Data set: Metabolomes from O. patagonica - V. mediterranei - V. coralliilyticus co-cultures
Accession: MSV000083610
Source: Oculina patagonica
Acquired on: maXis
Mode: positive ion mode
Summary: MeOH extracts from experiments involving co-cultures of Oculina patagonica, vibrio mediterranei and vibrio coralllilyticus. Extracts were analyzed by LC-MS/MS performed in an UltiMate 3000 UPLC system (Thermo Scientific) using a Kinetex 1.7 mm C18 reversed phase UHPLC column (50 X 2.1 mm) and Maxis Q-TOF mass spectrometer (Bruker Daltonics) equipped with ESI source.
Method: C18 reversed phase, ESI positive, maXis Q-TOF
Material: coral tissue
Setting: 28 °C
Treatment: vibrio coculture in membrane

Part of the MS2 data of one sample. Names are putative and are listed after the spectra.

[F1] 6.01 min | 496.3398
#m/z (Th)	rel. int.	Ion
102.0657	132
104.1103	198
124.9999	232	C2H6O4P+
155.0144	87
184.0731	999	C5H15NO4P+
184.8778	102
185.0766	100
199.0266	57
212.9649	62
230.0021	64
233.0232	123
257.1112	75
296.1239	74	C11H23NO6P+
313.2071	125
313.2799	68
314.9633	67
348.8663	92
401.0942	62
401.2247	80
417.1452	73
461.2470	86
478.3213	66
[F2] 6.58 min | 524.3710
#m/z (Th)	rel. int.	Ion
104.1089	214
151.0241	87
155.0101	86	C3H8O5P+
159.0779	47
184.0738	999	C5H15NO4P+
185.0757	53
216.1230	51	C10H18NO4+
285.2720	48
298.8014	52
301.1287	32
341.3122	235
349.9820	84
356.1519	49
382.7983	37
412.7492	59
439.1663	44
476.0878	48
506.3397	78
507.3850	37
508.2592	47
522.4639	49
524.3784	87
[F3] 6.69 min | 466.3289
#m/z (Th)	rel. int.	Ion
155.0118	40
294.3160	999	C20H40N+
295.3200	142
312.3271	209	C20H42NO+
313.3297	64
392.2943	54	C20H43NO4P+
466.3336	59	C23H49NO6P+ precursor
[F4] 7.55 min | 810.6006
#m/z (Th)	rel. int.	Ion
125.0124	62
184.0747	999
185.0875	57
196.0815	121
310.7610	93
319.0487	68
346.1420	105
372.7279	81
383.9861	50
456.7305	69
471.1731	68
475.0525	65
480.6931	60
482.3689	70
545.1108	54
677.3977	51
697.4837	63	C39H70O8P+
747.4810	65
749.1526	60
750.5120	60
754.4980	67
771.9656	60
[F5] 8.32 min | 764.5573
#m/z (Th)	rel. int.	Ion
124.9991	68	C2H6O4P+
136.0897	69
184.0722	999	C5H15NO4P+
212.9141	90
229.9386	61
242.9660	79
249.1616	105	C12H26O3P+
254.9671	102
291.2038	74
312.1879	60
355.1294	59	C17H24O6P+
370.1712	55
412.9829	55
475.2733	58
480.3550	91
507.1747	56
533.3089	65
545.3908	65
609.6512	74
629.3165	56
701.3813	59
731.6088	81
[F6] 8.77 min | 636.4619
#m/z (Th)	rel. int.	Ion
95.0838	103
123.1129	104
138.1420	91
146.9172	145
148.0030	184
151.1523	116
183.1776	240
201.1922	153
216.0697	93
226.2191	132
239.2388	212	C16H31O+
276.8313	105
298.0080	108
311.2491	91
314.2748	96
408.0275	111
436.7936	104
452.1320	113
490.8694	109
495.4413	999	C31H59O4+
496.4474	129
634.1525	172
[F7] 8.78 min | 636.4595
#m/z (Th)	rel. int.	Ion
95.0869	121	C7H11+
109.0990	324
123.1222	153
151.1526	107
153.0495	115
159.0710	138
165.1650	159	C12H21+
183.1843	115
219.1385	104	C14H19O2+
239.2363	127	C16H31O+
282.8185	104
290.2187	112
307.2209	164
308.2399	126	C22H30N+
312.3020	129
313.2916	160	C23H37+
383.2083	124
495.4408	999	C31H59O4+
496.4490	313
497.4414	120
497.9415	98
530.4229	109	C33H56NO4+
[F8] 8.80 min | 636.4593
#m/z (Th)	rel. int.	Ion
126.0193	137	C5H4NO3+
140.9637	149
183.1680	143
226.2125	147
239.2347	174
254.2493	133	C16H32NO+
257.2026	137
300.8338	174
316.1086	123
355.1596	188
410.0761	152
454.3195	100
469.1967	137
488.3895	184	C27H55NO4P+
495.4427	999	C31H59O4+
495.4913	133
496.3920	133
496.4446	778
497.4516	117
499.0901	137
590.4326	115
633.3723	98
[F9] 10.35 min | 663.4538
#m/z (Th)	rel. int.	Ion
383.1365	93
384.1432	33
439.2018	317	C26H32O4P+
440.2083	86
495.2071	53
495.2661	999	C30H40O4P+
496.2699	275
497.2700	67
551.3320	527	C34H48O4P+
552.3348	228
553.3372	54
607.3950	209	C38H56O4P+
608.3823	108
663.4513	73	C42H64O4P+ precursor
[F10] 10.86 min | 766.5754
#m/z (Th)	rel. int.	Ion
184.0756	999	C12H10NO+
216.9501	79
222.9105	113
226.9510	128
266.9937	102
317.0255	64
356.9763	92
369.7712	84
377.0476	90
422.2046	84
454.1693	67
483.3892	90
491.0535	95
501.2823	69
518.2174	94
560.5258	95
568.1987	68
695.4684	85
701.0352	92
710.1667	77
763.4554	114
763.5311	85
[F11] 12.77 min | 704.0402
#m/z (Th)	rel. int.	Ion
227.9892	175	C6H7KNO6+
307.9617	122
333.8105	114
339.8882	163
369.7429	130
396.8093	142	C3BrFKO14+
436.8133	115
491.7330	138
504.8300	130
505.1987	205
512.6736	245
515.6874	166
516.6905	119
540.0024	115
584.9634	122
602.0111	247
606.1187	126	C25H29KNO14+
622.0372	283
644.0093	999
645.0129	257
655.1205	122
696.9494	119

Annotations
F1 (496.3398): Composition C24H51NO7P+; not identified further. Likely class: Glycerophospholipids.
F2 (524.3710): Composition C26H55NO7P+; not identified further. Likely class: Glycerophospholipids.
F3 (466.3289): Likely formula C23H48NO6P ([M+H]+, ion C23H49NO6P+). Likely class: Glycerophospholipids.
Structure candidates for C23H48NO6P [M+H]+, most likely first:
  CCCCCCCCC=CCCCCCCCCNCCOP(=O)(O)OCC(O)CO (in silico), p=9%
  other, p=91%
F4 (810.6006): [M+H]+ of PC 38:4, C46H84NO8P (rule-based lipid annotation).
F5 (764.5573): Level 3: PC O-36:6 | C44H78NO7P | [M+H]+.
F6 (636.4619): Level 3: PE 28:0 | C33H66NO8P | [M+H]+. Only the total of carbons and double bonds is known.
F7 (636.4595): Lipid: PE 28:0 (C33H66NO8P, [M+H]+).
F8 (636.4593): Lipid: PE 28:0 (C33H66NO8P, [M+H]+). Sum composition; the individual chains are not resolved.
F9 (663.4538): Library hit: Tris(2,4-di-tert-butylphenyl)phosphate; C42H63O4P; [M+H]+; CC(C)(C)c1ccc(OP(=O)(Oc2ccc(C(C)(C)C)cc2C(C)(C)C)Oc2ccc(C(C)(C)C)cc2C(C)(C)C)c(C(C)(C)C)c1. (Organic acids and derivatives / Organic phosphoric acids and derivatives)
F10 (766.5754): Lipid: PC O-36:5 (C44H80NO7P, [M+H]+).
F11 (704.0402): Formula only (level 4): ion C25H29BrFKNO14+; adduct uncertain.
